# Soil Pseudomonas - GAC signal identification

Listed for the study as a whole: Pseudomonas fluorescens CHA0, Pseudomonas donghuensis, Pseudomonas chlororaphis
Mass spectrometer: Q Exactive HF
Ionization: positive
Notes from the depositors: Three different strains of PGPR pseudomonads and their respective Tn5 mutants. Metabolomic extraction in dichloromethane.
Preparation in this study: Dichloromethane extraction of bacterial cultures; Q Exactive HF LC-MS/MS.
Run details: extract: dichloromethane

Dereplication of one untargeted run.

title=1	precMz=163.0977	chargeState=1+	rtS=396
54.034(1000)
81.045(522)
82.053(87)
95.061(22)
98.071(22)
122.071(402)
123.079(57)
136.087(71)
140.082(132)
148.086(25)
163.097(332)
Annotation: Composition C8H11N4+; not identified further. Estimated probability 1.00.
Fragment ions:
  163.097 C8H11N4+ (precursor)
  136.087 C7H10N3+
  122.071 C6H8N3+
  81.045 C4H5N2+
  54.034 C3H4N+

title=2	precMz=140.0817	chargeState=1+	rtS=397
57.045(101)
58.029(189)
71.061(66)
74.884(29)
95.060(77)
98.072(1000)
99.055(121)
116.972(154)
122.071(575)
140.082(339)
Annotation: Ion C6H10N3O+, likely [M+H]+ of C6H9N3O; structure open. Estimated probability 0.99.
Fragment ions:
  140.082 C6H10N3O+ (precursor)
  122.071 C6H8N3+
  99.055 C4H7N2O+
  98.072 C4H8N3+
  95.060 C5H7N2+
  71.061 C3H7N2+
  58.029 C2H4NO+
  57.045 C2H5N2+
Possible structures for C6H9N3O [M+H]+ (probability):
  N-(1-methylpyrazol-4-yl)acetamide, CC(=O)Nc1cnn(C)c1 (7%)
  N-(2-methyl-1H-imidazol-5-yl)acetamide, CC(=O)Nc1cnc(C)[nH]1 (6%)
  none of these (87%)

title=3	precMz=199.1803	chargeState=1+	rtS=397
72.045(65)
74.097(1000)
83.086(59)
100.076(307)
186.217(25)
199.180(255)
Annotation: Ion C11H23N2O+, likely [M+H]+ of C11H22N2O; structure open. Estimated probability 0.96.
Fragment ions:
  199.180 C11H23N2O+ (precursor)
  100.076 C5H10NO+
  83.086 C6H11+
  74.097 C4H12N+
  72.045 C3H6NO+
Possible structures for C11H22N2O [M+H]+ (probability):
  3-cyclohexyl-1,1-diethylurea, CCN(CC)C(=O)NC1CCCCC1 (20%)
  none of these (80%)

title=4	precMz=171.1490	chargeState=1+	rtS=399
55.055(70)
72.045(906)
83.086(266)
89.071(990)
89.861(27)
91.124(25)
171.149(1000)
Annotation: Ion C9H19N2O+, likely [M+H]+ of C9H18N2O; structure open. Estimated probability 0.90.
Fragment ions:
  171.149 C9H19N2O+ (precursor)
  89.071 C3H9N2O+
  83.086 C6H11+
  72.045 C3H6NO+
  55.055 C4H7+
Possible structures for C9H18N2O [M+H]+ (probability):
  3-Cyclohexyl-1,1-dimethylurea, CN(C)C(=O)NC1CCCCC1 (28%)
  none of these (72%)

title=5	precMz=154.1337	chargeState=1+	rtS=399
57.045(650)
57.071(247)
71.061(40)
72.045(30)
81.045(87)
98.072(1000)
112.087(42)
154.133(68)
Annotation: Ion C8H16N3+, likely [M+H]+ of C8H15N3; structure open. Estimated probability 0.95.
Fragment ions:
  154.133 C8H16N3+ (precursor)
  112.087 C5H10N3+
  98.072 C4H8N3+
  81.045 C4H5N2+
  71.061 C3H7N2+
  57.071 C4H9+
  57.045 C2H5N2+

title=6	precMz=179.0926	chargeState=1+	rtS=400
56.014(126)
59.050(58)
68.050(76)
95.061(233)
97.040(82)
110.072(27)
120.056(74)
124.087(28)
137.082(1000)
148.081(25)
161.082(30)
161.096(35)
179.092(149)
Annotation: Composition C8H11N4O+; not identified further. Estimated probability 1.00.
Fragment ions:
  179.092 C8H11N4O+ (precursor)
  137.082 C6H9N4+
  120.056 C6H6N3+
  97.040 C4H5N2O+
  95.061 C5H7N2+
  68.050 C4H6N+
  59.050 C3H7O+
  56.014 C2H2NO+

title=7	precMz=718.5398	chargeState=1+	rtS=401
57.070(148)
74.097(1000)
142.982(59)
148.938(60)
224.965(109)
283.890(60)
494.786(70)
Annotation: Unknown.

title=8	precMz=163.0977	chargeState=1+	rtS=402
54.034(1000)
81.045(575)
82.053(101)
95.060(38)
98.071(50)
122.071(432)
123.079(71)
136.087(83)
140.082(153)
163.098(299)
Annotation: Composition C8H11N4+; not identified further. Estimated probability 1.00.
Fragment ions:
  163.098 C8H11N4+ (precursor)
  136.087 C7H10N3+
  122.071 C6H8N3+
  98.071 C4H8N3+
  81.045 C4H5N2+
  54.034 C3H4N+

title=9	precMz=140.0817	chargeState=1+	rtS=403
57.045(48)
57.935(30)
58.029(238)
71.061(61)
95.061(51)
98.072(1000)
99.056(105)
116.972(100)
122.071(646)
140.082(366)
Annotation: Composition C6H10N3O+; not identified further. Likely class: Organonitrogen compounds. Estimated probability 1.00.
Fragment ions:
  140.082 C6H10N3O+ (precursor)
  122.071 C6H8N3+
  99.056 C4H7N2O+
  98.072 C4H8N3+
  95.061 C5H7N2+
  71.061 C3H7N2+
  58.029 C2H4NO+
  57.045 C2H5N2+

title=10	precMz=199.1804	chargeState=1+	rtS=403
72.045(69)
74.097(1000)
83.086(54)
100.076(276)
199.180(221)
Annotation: Ion C11H23N2O+, likely [M+H]+ of C11H22N2O; structure open. Likely class: Organic carbonic acids and derivatives. Estimated probability 0.96.
Fragment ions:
  199.180 C11H23N2O+ (precursor)
  100.076 C5H10NO+
  83.086 C6H11+
  74.097 C4H12N+
  72.045 C3H6NO+
Possible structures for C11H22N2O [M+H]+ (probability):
  3-cyclohexyl-1,1-diethylurea, CCN(CC)C(=O)NC1CCCCC1 (20%)
  none of these (80%)

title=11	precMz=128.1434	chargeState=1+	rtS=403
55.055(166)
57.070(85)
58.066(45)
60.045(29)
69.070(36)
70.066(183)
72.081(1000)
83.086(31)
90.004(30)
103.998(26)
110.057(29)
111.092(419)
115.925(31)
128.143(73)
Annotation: Ion C8H18N+, likely [M+H]+ of C8H17N; structure open. Estimated probability 0.92.
Fragment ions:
  128.143 C8H18N+ (precursor)
  72.081 C4H10N+
  70.066 C4H8N+
  58.066 C3H8N+
  57.070 C4H9+
  55.055 C4H7+

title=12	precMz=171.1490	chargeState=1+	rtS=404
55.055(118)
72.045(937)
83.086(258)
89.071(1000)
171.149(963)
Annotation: Ion C9H19N2O+, likely [M+H]+ of C9H18N2O; structure open. Estimated probability 0.91.
Fragment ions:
  171.149 C9H19N2O+ (precursor)
  89.071 C3H9N2O+
  83.086 C6H11+
  72.045 C3H6NO+
  55.055 C4H7+
Possible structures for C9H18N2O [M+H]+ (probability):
  3-Cyclohexyl-1,1-dimethylurea, CN(C)C(=O)NC1CCCCC1 (28%)
  none of these (72%)

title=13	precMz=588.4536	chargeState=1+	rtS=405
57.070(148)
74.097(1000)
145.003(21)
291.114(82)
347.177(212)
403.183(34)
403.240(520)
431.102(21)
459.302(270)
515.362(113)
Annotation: No confident match or formula.

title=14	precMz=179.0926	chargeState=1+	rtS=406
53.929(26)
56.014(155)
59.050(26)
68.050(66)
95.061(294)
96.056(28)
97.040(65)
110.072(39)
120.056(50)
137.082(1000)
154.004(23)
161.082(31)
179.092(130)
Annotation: Composition C8H11N4O+; not identified further. Estimated probability 1.00.
Fragment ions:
  179.092 C8H11N4O+ (precursor)
  137.082 C6H9N4+
  120.056 C6H6N3+
  97.040 C4H5N2O+
  95.061 C5H7N2+
  68.050 C4H6N+
  56.014 C2H2NO+

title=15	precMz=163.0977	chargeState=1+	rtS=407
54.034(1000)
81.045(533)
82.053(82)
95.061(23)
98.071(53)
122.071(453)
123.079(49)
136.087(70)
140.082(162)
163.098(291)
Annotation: Composition C8H11N4+; not identified further. Estimated probability 1.00.
Fragment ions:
  163.098 C8H11N4+ (precursor)
  136.087 C7H10N3+
  122.071 C6H8N3+
  98.071 C4H8N3+
  81.045 C4H5N2+
  54.034 C3H4N+

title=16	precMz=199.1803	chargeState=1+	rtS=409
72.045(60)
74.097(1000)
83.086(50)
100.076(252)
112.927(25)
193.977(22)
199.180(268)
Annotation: Ion C11H23N2O+, likely [M+H]+ of C11H22N2O; structure open. Estimated probability 0.96.
Fragment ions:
  199.180 C11H23N2O+ (precursor)
  100.076 C5H10NO+
  83.086 C6H11+
  74.097 C4H12N+
  72.045 C3H6NO+
Possible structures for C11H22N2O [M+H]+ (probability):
  3-cyclohexyl-1,1-diethylurea, CCN(CC)C(=O)NC1CCCCC1 (20%)
  none of these (80%)

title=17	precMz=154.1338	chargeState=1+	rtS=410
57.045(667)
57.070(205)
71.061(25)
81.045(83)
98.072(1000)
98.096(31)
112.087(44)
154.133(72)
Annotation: Ion C8H16N3+, likely [M+H]+ of C8H15N3; structure open. Estimated probability 0.95.
Fragment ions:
  154.133 C8H16N3+ (precursor)
  112.087 C5H10N3+
  98.072 C4H8N3+
  81.045 C4H5N2+
  57.070 C4H9+
  57.045 C2H5N2+

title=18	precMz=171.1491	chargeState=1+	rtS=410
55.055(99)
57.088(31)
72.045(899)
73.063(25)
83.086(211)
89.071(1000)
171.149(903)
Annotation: Ion C9H19N2O+, likely [M+H]+ of C9H18N2O; structure open. Estimated probability 0.90.
Fragment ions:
  171.149 C9H19N2O+ (precursor)
  89.071 C3H9N2O+
  83.086 C6H11+
  72.045 C3H6NO+
  55.055 C4H7+
Possible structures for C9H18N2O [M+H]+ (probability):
  3-Cyclohexyl-1,1-dimethylurea, CN(C)C(=O)NC1CCCCC1 (28%)
  none of these (72%)

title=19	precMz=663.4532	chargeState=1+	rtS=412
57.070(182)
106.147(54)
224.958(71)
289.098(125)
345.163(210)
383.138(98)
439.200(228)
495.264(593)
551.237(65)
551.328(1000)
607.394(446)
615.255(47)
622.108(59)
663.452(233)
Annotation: C42H63O4P, seen as [M+H]+; assigned to Tris(2,4-di-tert-butylphenyl)phosphate, CC(C)(C)c1ccc(OP(=O)(Oc2ccc(C(C)(C)C)cc2C(C)(C)C)Oc2ccc(C(C)(C)C)cc2C(C)(C)C)c(C(C)(C)C)c1. Estimated probability 0.91.
Fragment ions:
  663.452 C42H64O4P+ (precursor)
  551.328 C34H48O4P+
  345.163 C27H21+
  289.098 C16H18O3P+
  57.070 C4H9+ (piece *C(C)(C)C)
Possible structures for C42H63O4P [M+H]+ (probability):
  Tris(2,4-di-tert-butylphenyl)phosphate, CC(C)(C)c1ccc(OP(=O)(Oc2ccc(C(C)(C)C)cc2C(C)(C)C)Oc2ccc(C(C)(C)C)cc2C(C)(C)C)c(C(C)(C)C)c1 (91%)
  none of these (9%)

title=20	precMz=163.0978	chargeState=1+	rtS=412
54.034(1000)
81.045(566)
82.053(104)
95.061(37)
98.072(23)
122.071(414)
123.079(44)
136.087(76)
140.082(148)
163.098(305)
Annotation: Composition C8H11N4+; not identified further. Estimated probability 1.00.
Fragment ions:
  163.098 C8H11N4+ (precursor)
  136.087 C7H10N3+
  122.071 C6H8N3+
  81.045 C4H5N2+
  54.034 C3H4N+

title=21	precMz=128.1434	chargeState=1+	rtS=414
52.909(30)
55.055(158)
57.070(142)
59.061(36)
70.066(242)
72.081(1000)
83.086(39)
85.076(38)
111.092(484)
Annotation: Ion C8H18N+, likely [M+H]+ of C8H17N; structure open. Estimated probability 0.93.
Fragment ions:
  72.081 C4H10N+
  70.066 C4H8N+
  57.070 C4H9+
  55.055 C4H7+

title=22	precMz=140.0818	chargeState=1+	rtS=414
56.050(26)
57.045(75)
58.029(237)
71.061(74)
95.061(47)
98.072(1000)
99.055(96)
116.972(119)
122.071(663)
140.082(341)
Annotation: Ion C6H10N3O+, likely [M+H]+ of C6H9N3O; structure open. Estimated probability 0.99.
Fragment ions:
  140.082 C6H10N3O+ (precursor)
  122.071 C6H8N3+
  99.055 C4H7N2O+
  98.072 C4H8N3+
  95.061 C5H7N2+
  71.061 C3H7N2+
  58.029 C2H4NO+
  57.045 C2H5N2+
Possible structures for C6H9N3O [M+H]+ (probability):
  N-(1-methylpyrazol-4-yl)acetamide, CC(=O)Nc1cnn(C)c1 (7%)
  N-(2-methyl-1H-imidazol-5-yl)acetamide, CC(=O)Nc1cnc(C)[nH]1 (6%)
  none of these (87%)

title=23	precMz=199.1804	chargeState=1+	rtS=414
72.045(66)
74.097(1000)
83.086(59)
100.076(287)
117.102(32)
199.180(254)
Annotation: Ion C11H23N2O+, likely [M+H]+ of C11H22N2O; structure open. Estimated probability 0.96.
Fragment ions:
  199.180 C11H23N2O+ (precursor)
  100.076 C5H10NO+
  83.086 C6H11+
  74.097 C4H12N+
  72.045 C3H6NO+
Possible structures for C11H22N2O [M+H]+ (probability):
  3-cyclohexyl-1,1-diethylurea, CCN(CC)C(=O)NC1CCCCC1 (20%)
  none of these (80%)

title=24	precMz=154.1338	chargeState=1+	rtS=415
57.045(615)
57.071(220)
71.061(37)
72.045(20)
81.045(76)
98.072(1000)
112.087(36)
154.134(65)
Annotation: Ion C8H16N3+, likely [M+H]+ of C8H15N3; structure open. Estimated probability 0.95.
Fragment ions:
  154.134 C8H16N3+ (precursor)
  98.072 C4H8N3+
  81.045 C4H5N2+
  57.071 C4H9+
  57.045 C2H5N2+

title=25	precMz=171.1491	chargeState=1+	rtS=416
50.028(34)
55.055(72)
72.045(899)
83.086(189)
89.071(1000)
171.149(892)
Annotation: Ion C9H19N2O+, likely [M+H]+ of C9H18N2O; structure open. Estimated probability 0.91.
Fragment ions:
  171.149 C9H19N2O+ (precursor)
  89.071 C3H9N2O+
  83.086 C6H11+
  72.045 C3H6NO+
  55.055 C4H7+
Possible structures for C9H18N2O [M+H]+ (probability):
  3-Cyclohexyl-1,1-dimethylurea, CN(C)C(=O)NC1CCCCC1 (28%)
  none of these (72%)

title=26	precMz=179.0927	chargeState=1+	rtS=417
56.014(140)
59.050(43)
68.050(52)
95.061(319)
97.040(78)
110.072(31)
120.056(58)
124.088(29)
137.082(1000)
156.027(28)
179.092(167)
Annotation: Composition C8H11N4O+; not identified further. Estimated probability 1.00.
Fragment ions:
  179.092 C8H11N4O+ (precursor)
  137.082 C6H9N4+
  120.056 C6H6N3+
  97.040 C4H5N2O+
  95.061 C5H7N2+
  68.050 C4H6N+
  59.050 C3H7O+
  56.014 C2H2NO+

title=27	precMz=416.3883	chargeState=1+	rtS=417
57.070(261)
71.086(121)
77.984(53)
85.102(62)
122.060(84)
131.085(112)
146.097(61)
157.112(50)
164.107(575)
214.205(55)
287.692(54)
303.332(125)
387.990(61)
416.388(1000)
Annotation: Ion C28H50NO+, likely [M+H]+ of C28H49NO; structure open. Estimated probability 0.90.
Fragment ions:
  416.388 C28H50NO+ (precursor)
  164.107 C10H14NO+
  146.097 C10H12N+
  131.085 C10H11+
  122.060 C7H8NO+
  85.102 C6H13+
  71.086 C5H11+
  57.070 C4H9+

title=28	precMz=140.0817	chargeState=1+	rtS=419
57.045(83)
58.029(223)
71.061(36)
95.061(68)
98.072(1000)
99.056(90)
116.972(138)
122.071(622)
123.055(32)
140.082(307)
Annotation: Ion C6H10N3O+, likely [M+H]+ of C6H9N3O; structure open. Estimated probability 0.99.
Fragment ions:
  140.082 C6H10N3O+ (precursor)
  122.071 C6H8N3+
  99.056 C4H7N2O+
  98.072 C4H8N3+
  95.061 C5H7N2+
  58.029 C2H4NO+
  57.045 C2H5N2+
Possible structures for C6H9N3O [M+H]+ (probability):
  N-(1-methylpyrazol-4-yl)acetamide, CC(=O)Nc1cnn(C)c1 (7%)
  N-(2-methyl-1H-imidazol-5-yl)acetamide, CC(=O)Nc1cnc(C)[nH]1 (6%)
  none of these (87%)

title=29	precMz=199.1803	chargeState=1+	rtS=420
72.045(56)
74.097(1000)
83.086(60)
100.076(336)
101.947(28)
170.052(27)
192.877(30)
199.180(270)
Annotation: Ion C11H23N2O+, likely [M+H]+ of C11H22N2O; structure open. Estimated probability 0.96.
Fragment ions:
  199.180 C11H23N2O+ (precursor)
  100.076 C5H10NO+
  83.086 C6H11+
  74.097 C4H12N+
  72.045 C3H6NO+
Possible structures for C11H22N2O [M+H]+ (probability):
  3-cyclohexyl-1,1-diethylurea, CCN(CC)C(=O)NC1CCCCC1 (20%)
  none of these (80%)

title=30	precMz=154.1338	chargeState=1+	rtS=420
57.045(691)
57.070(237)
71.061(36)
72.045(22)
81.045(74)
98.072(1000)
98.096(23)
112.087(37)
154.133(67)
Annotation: Ion C8H16N3+, likely [M+H]+ of C8H15N3; structure open. Estimated probability 0.95.
Fragment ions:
  154.133 C8H16N3+ (precursor)
  98.072 C4H8N3+
  81.045 C4H5N2+
  57.070 C4H9+
  57.045 C2H5N2+

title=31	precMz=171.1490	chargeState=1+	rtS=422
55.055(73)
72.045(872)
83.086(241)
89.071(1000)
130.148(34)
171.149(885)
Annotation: Ion C9H19N2O+, likely [M+H]+ of C9H18N2O; structure open. Estimated probability 0.91.
Fragment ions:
  171.149 C9H19N2O+ (precursor)
  89.071 C3H9N2O+
  83.086 C6H11+
  72.045 C3H6NO+
  55.055 C4H7+
Possible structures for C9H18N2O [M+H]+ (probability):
  3-Cyclohexyl-1,1-dimethylurea, CN(C)C(=O)NC1CCCCC1 (28%)
  none of these (72%)

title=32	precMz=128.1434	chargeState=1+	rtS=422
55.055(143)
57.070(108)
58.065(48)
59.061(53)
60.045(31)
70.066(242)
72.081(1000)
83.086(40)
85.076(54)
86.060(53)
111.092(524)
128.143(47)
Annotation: Ion C8H18N+, likely [M+H]+ of C8H17N; structure open. Estimated probability 0.93.
Fragment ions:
  128.143 C8H18N+ (precursor)
  72.081 C4H10N+
  70.066 C4H8N+
  58.065 C3H8N+
  57.070 C4H9+
  55.055 C4H7+

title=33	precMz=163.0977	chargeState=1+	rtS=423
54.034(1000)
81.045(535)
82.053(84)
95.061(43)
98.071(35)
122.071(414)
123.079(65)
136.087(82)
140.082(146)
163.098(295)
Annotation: Composition C8H11N4+; not identified further. Estimated probability 1.00.
Fragment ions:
  163.098 C8H11N4+ (precursor)
  136.087 C7H10N3+
  122.071 C6H8N3+
  95.061 C5H7N2+
  81.045 C4H5N2+
  54.034 C3H4N+
